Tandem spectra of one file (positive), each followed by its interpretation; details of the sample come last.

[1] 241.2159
81.071 26 C6H9+
83.086 13 C6H11+
93.070 9 C7H9+
95.086 25 C7H11+
97.102 8 C7H13+
107.086 11 C8H11+
109.102 26 C8H13+
121.101 10
123.117 17 C9H15+
135.117 12
149.133 10
163.148 6 C12H19+ (C3H10O2 lost)
205.195 7 C15H25+ (2 H2O lost)
241.216 100 precursor
Assignment: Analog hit: FA 20:2 | [M+H]+ | delta -68.0626 | -C5H8. Ion C15H29O2+, neutral C15H28O2. The formula is firmer than the structure. RT 616 s.

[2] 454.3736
85.102 32 C6H13+
87.045 31 C4H7O2+
89.060 100 C4H9O2+
97.102 8 C7H13+
103.076 81 C5H11O2+
131.071 8 C6H11O3+
133.086 42
147.102 45 C7H15O3+
165.112 11 C7H17O4+
177.112 14 C8H17O4+
243.231 12
251.149 8
283.176 9 C12H27O7+
437.345 9
Assignment: C23H52NO7+; most likely C23H48O7 as [M+NH4]+. No structure assigned. RT 662 s.

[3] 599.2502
93.070 3
107.086 3
225.140 5 C15H17N2+
253.134 62 C16H17N2O+
285.123 5
287.138 6
465.227 3
507.239 5
509.254 3
525.250 22 C31H33N4O4+ (C2H2O3 lost)
527.263 6
553.246 24 C32H33N4O5+ (CH2O2 lost)
571.255 100 C32H35N4O6+ (CO lost)
599.242 14
Assignment: Ion formula C33H35N4O7+; adduct and structure open. Class: Tetrapyrroles and derivatives. RT 542 s.

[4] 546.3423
81.071 19 C6H9+
93.070 20 C7H9+
95.086 24 C7H11+
107.086 25 C8H11+
109.065 26 C7H9O+
135.080 20 C9H11O+
163.112 26 C11H15O+
180.102 52 C10H14NO2+
189.127 27 C13H17O+
191.107 33 C12H15O2+
236.128 88 C13H18NO3+
257.190 31 C18H25O+
275.201 100 C18H27O2+
528.332 22 C31H46NO6+ (H2O lost)
Assignment: Ion formula C31H48NO7+; adduct and structure open. RT 624 s.

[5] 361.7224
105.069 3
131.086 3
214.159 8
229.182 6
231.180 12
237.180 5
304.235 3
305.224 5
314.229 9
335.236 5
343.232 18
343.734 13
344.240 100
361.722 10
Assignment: Not annotated. RT 466 s.

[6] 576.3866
95.050 2 C6H7O+
105.070 2 C8H9+
107.086 2 C8H11+
133.102 2
145.102 2
232.167 4 C13H23NNaO+
235.132 3 C12H20NaO3+
293.173 21 C15H26NaO4+
306.203 5
316.227 2
416.277 2 C23H39NNaO4+
419.277 5 C23H40NaO5+
502.351 47 C28H49NNaO5+ (C3H6O2 lost)
576.388 100 precursor
Assignment: C31H55NNaO7+; most likely C31H55NO7 as [M+Na]+. No structure assigned. RT 503 s.
Candidates for C31H55NO7 [M+Na]+, with the chance of each: CCC(=O)OC(CC(OC)C(C)CCC(OC(=O)C1CCCC1)C(C)C(OC)C(C)C=CN(C)C=O)C(C)C, p=0.06; CCC(=O)OC(CC(OC)C(C)CCC(OC(=O)C(C)C)C(C)C(OC)C(C)C=CN1CCCC1=O)C(C)C, p=0.04; other, p=0.90

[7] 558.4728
81.071 10 C6H9+
85.065 16 C5H9O+
85.102 14 C6H13+
89.060 12
93.070 18 C7H9+
95.086 19 C7H11+
105.070 15 C8H9+
107.086 12 C8H11+
131.086 27 C10H11+
145.101 34
159.117 15 C12H15+
161.133 25 C12H17+
187.148 100 C14H19+
205.159 16 C14H21O+
Assignment: Tentative composition C32H64NO6+. Another ion of the same compound would help confirm this. RT 722 s.

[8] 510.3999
75.045 35 C3H7O2+
85.065 5 C5H9O+
89.060 10 C4H9O2+
97.065 21 C6H9O+
99.045 100 C5H7O2+
101.060 36 C5H9O2+
113.060 12 C6H9O2+
115.076 4 C6H11O2+
125.060 12 C7H9O2+
129.091 9 C7H13O2+
145.086 30
151.097 5 C6H15O4+
157.086 24 C8H13O3+
189.112 19 C9H17O4+
Assignment: C26H56NO8+; most likely C26H52O8 as [M+NH4]+. No structure assigned. RT 665 s.

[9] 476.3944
95.086 21 C7H11+
97.065 57 C6H9O+
113.096 29 C7H13O+
137.096 3
155.107 100 C9H15O2+
309.279 8
Assignment: Tentative composition C26H54NO6+. Another ion of the same compound would help confirm this. RT 687 s.

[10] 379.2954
81.070 34 C6H9+
93.070 10 C7H9+
95.086 26 C7H11+
107.086 14 C8H11+
109.102 22 C8H13+
114.092 100 C6H12NO+
121.101 14
123.117 11 C9H15+
131.118 34 C6H15N2O+
135.117 14 C10H15+
149.132 17 C11H17+
158.081 13 C7H12NO3+
175.108 59 C7H15N2O3+
379.295 33 precursor
Assignment: C22H39N2O3+; most likely C22H38N2O3 as [M+H]+. No structure assigned. RT 517 s.

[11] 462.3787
81.071 5 C6H9+
89.060 6
95.086 8 C7H11+
97.065 4 C6H9O+
97.102 8 C7H13+
107.071 4
107.086 6 C8H11+
109.102 6 C8H13+
125.096 13 C8H13O+
141.091 13 C8H13O2+
153.091 6 C9H13O2+
215.128 5 C11H19O4+
229.143 100 C12H21O4+
259.153 17
Assignment: C25H52NO6+; most likely C25H48O6 as [M+NH4]+. No structure assigned. Class: Fatty Acyls. RT 692 s.

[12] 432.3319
83.050 24 C5H7O+
84.081 9
85.102 15 C6H13+
89.060 29
111.044 100 C6H7O2+
127.076 21 C7H11O2+
133.086 11
151.097 16 C6H15O4+
154.086 12 C8H12NO2+
155.070 59 C8H11O3+
199.097 16 C10H15O4+
261.134 16 C12H21O6+
265.217 8
415.306 10 C23H43O6+ (NH3 lost)
Assignment: Tentative composition C23H46NO6+. RT 664 s.

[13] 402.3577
89.060 9
133.086 3
151.097 9 C6H15O4+
283.263 100 C18H35O2+
305.268 9 C17H37O4+ (C6H11N lost)
402.357 22 precursor
Assignment: Tentative composition C23H48NO4+. RT 621 s.

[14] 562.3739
81.071 9 C6H9+
83.050 9 C5H7O+
93.070 12 C7H9+
95.086 15 C7H11+
104.107 100 C5H14NO+
105.070 14 C8H9+
107.086 14 C8H11+
121.102 11
132.102 24 C6H14NO2+
133.101 14
139.016 19
145.102 11
161.097 9 C11H13O+
562.375 69 precursor
Assignment: Ion formula C32H52NO7+; adduct and structure open. RT 600 s.

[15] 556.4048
85.029 17 C4H5O2+
85.102 19 C6H13+
89.060 100 C4H9O2+
133.086 63
151.097 6 C6H15O4+
155.011 9
159.117 5 C12H15+
177.112 11 C8H17O4+
195.123 8 C8H19O5+
239.149 29 C10H23O6+
243.232 6 C15H31O2+
314.277 5
349.295 9 C19H41O5+
393.321 69 C21H45O6+
Assignment: C27H58NO10+; most likely C27H54O10 as [M+NH4]+. No structure assigned. Class: Organooxygen compounds. RT 614 s.

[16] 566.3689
81.071 15 C6H9+
93.070 15 C7H9+
95.086 21 C7H11+
97.065 16 C6H9O+
107.086 15 C8H11+
109.102 22 C8H13+
119.086 34 C9H11+
135.081 24 C9H11O+
147.117 29 C11H15+
175.112 45 C12H15O+
238.144 19 C13H20NO3+
257.190 16 C18H25O+
275.201 22 C18H27O2+
530.349 100 C31H48NO6+ (2 H2O lost)
Assignment: Ion formula C31H52NO8+; adduct and structure open. RT 577 s.

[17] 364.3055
85.102 11 C6H13+
87.045 100 C4H7O2+
89.060 13
103.039 14 C4H7O3+
103.076 14 C5H11O2+
107.071 6 C4H11O3+
115.076 4
119.071 5 C5H11O3+
131.086 6 C10H11+
147.065 4 C6H11O4+
151.097 6 C6H15O4+
197.133 4
215.143 6
233.153 5
Assignment: Tentative composition C19H42NO5+. RT 659 s.

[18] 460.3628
89.060 21
93.071 7 C7H9+
95.050 100 C6H7O+
95.086 13 C7H11+
105.070 6 C8H9+
107.071 6 C4H11O3+
109.102 6 C8H13+
123.081 16 C8H11O+
133.086 7
137.096 24 C9H13O+
139.075 33 C8H11O2+
165.091 13 C10H13O2+
183.102 19 C10H15O3+
195.122 7 C8H19O5+
Assignment: Tentative composition C25H50NO6+. RT 678 s.

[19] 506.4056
85.102 5 C6H13+
89.060 29
97.102 7 C7H13+
107.086 4 C8H11+
125.096 8 C8H13O+
133.086 14
151.097 3
153.091 4
215.127 5 C11H19O4+
229.143 100 C12H21O4+
239.150 4
303.180 10
407.337 15 C22H47O6+ (C5H9NO lost)
409.343 11
Assignment: C27H56NO7+; most likely C27H52O7 as [M+NH4]+. No structure assigned. RT 688 s.

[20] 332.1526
84.045 20 C4H6NO+
95.050 3
130.050 100 C5H8NO3+
151.112 5 C10H15O+
226.126 7 C12H20NOS+
Assignment: C15H26NO5S+; most likely C15H25NO5S as [M+H]+. No structure assigned. Class: Carboxylic acids and derivatives. RT 433 s.

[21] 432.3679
95.086 22 C7H11+
97.065 61 C6H9O+
109.101 3
113.096 32 C7H13O+
119.086 3
137.096 4 C9H13O+
155.107 100 C9H15O2+
Assignment: Tentative composition C24H50NO5+. Another ion of the same compound would help confirm this. RT 690 s.

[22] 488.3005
81.070 8 C6H9+
93.070 10 C7H9+
95.050 8 C6H7O+
95.086 8 C7H11+
107.086 9 C8H11+
109.102 7 C8H13+
110.097 59 C7H12N+
119.086 8 C9H11+
121.065 7 C8H9O+
135.080 8 C9H11O+
150.128 7 C10H16N+
414.303 9
470.291 50 C28H40NO5+ (H2O lost)
488.302 100 precursor
Assignment: Ion formula C28H42NO6+; adduct and structure open. RT 481 s.

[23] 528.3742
81.070 9 C6H9+
85.102 13 C6H13+
89.060 100 C4H9O2+
93.070 9 C7H9+
95.086 9 C7H11+
107.086 12 C8H11+
119.086 10 C9H11+
131.085 10 C10H11+
133.086 47
133.101 9
151.096 8 C6H15O4+
177.113 13 C8H17O4+
195.123 62 C8H19O5+
349.295 95 C19H41O5+
Assignment: C25H54NO10+; most likely C25H50O10 as [M+NH4]+. No structure assigned. Class: Organooxygen compounds. RT 591 s.
Candidates for C25H50O10 [M+NH4]+, with the chance of each: CCCCCCCCCCCOCCOCCOCCOCCOC1OC(CO)C(O)C(O)C1O (in silico), p=0.10; other, p=0.90

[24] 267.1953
81.070 96 C6H9+
83.086 46 C6H11+
91.055 52 C7H7+
93.070 75 C7H9+
95.086 92 C7H11+
107.086 78 C8H11+
109.101 71 C8H13+
119.086 69 C9H11+
121.101 100
133.101 83
135.117 58 C10H15+
147.117 90 C11H15+
207.117 49
249.185 91 C16H25O2+ (H2O lost)
Assignment: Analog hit: 1-methyl-4-(6-methylhept-5-en-2-yl)-2,3-dioxabicyclo[2.2.2]oct-5-ene | CC(C)=CCCC(C)C12C=CC(C)(CC1)OO2 | [M+H]+ | delta +30.0106 | +CH2O. Likely C16H26O3, observed as [M+H]+. The formula is firmer than the structure. RT 584 s.

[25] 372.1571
83.050 56 C5H7O+
135.044 39 C8H7O2+
163.112 37 C11H15O+
179.034 76 C9H7O4+
187.112 64 C13H15O+
191.107 100 C12H15O2+
253.062 60 C13H14ClO3+
257.154 46 C17H21O2+
275.164 65 C17H23O3+ (CH4ClNO2 lost)
283.133 59
309.125 37 C17H22ClO3+ (CH5NO2 lost)
319.110 69 C18H20ClO3+ (2 H2O + NH3 lost)
337.120 75 C18H22ClO4+ (H2O + NH3 lost)
355.131 89 C18H24ClO5+ (NH3 lost)
Assignment: Ion formula C18H27ClNO5+; adduct and structure open. RT 466 s.

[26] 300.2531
81.070 14 C6H9+
93.070 9 C7H9+
95.086 18 C7H11+
107.086 10 C8H11+
109.102 10 C8H13+
113.097 12 C7H13O+
121.101 21
133.101 9
135.117 14 C10H15+
147.117 11 C11H15+
229.195 9 C17H25+ (H9NO3 lost)
247.206 17 C17H27O+ (2 H2O + NH3 lost)
265.216 100 C17H29O2+ (H2O + NH3 lost)
283.227 29 C17H31O3+ (NH3 lost)
Assignment: Ion formula C17H34NO3+; adduct and structure open. RT 618 s.

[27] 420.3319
85.102 7 C6H13+
89.060 18
95.086 3
99.045 46 C5H7O2+
107.071 6 C4H11O3+
107.086 3
109.102 6 C8H13+
119.086 3
143.070 100 C7H11O3+
151.097 10 C6H15O4+
231.122 6 C11H19O5+
305.268 5
Assignment: C22H46NO6+; most likely C22H42O6 as [M+NH4]+. No structure assigned. RT 658 s.

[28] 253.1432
87.045 8
95.086 7 C7H11+
107.086 6 C8H11+
109.101 6 C8H13+
115.039 6
119.086 7 C9H11+
121.101 7
133.101 9
139.112 19
165.091 26
189.164 6
207.138 100 C13H19O2+ (CH2O2 lost)
235.133 93 C14H19O3+ (H2O lost)
235.168 10
Assignment: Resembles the [M+H]+ spectrum of a known compound (CC(C(=O)O)=C1CCC2(C)CCC(O)C(C)C2C1=O, m/z 267.1591); the precursor differs by -CH2. Likely C14H20O4, observed as [M+H]+. Treat the relationship as a lead only. RT 548 s.

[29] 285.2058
81.070 50 C6H9+
93.070 51 C7H9+
95.086 47 C7H11+
107.086 42 C8H11+
109.102 37 C8H13+
119.086 39 C9H11+
121.101 65
123.081 37 C8H11O+
133.101 71
147.117 51 C11H15+
203.180 43 C15H23+ (CH6O4 lost)
221.190 32
249.185 100 C16H25O2+ (2 H2O lost)
285.207 87 precursor
Assignment: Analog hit: FA 18:2;O3 | [M+H-H2O]+ | delta -26.0157 | -C2H2. Ion formula C16H29O4+. The scaffold is a hypothesis. RT 584 s.

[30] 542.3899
85.029 3
85.102 18 C6H13+
89.060 100 C4H9O2+
104.107 11
107.086 4 C8H11+
133.086 55
151.097 6 C6H15O4+
177.112 12 C8H17O4+
184.074 5
195.123 20 C8H19O5+
239.149 20 C10H23O6+
243.232 6 C15H31O2+
349.295 28 C19H41O5+
393.321 39 C21H45O6+
Assignment: C26H56NO10+; most likely C26H52O10 as [M+NH4]+. No structure assigned. Class: Organooxygen compounds. RT 609 s.

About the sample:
Source given for the study: environmental samples
MS platform: Q Exactive
Preparation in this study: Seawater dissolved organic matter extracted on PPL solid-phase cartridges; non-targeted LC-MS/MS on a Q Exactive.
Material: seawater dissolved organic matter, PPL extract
Extract: PPL solid-phase extraction
Setting: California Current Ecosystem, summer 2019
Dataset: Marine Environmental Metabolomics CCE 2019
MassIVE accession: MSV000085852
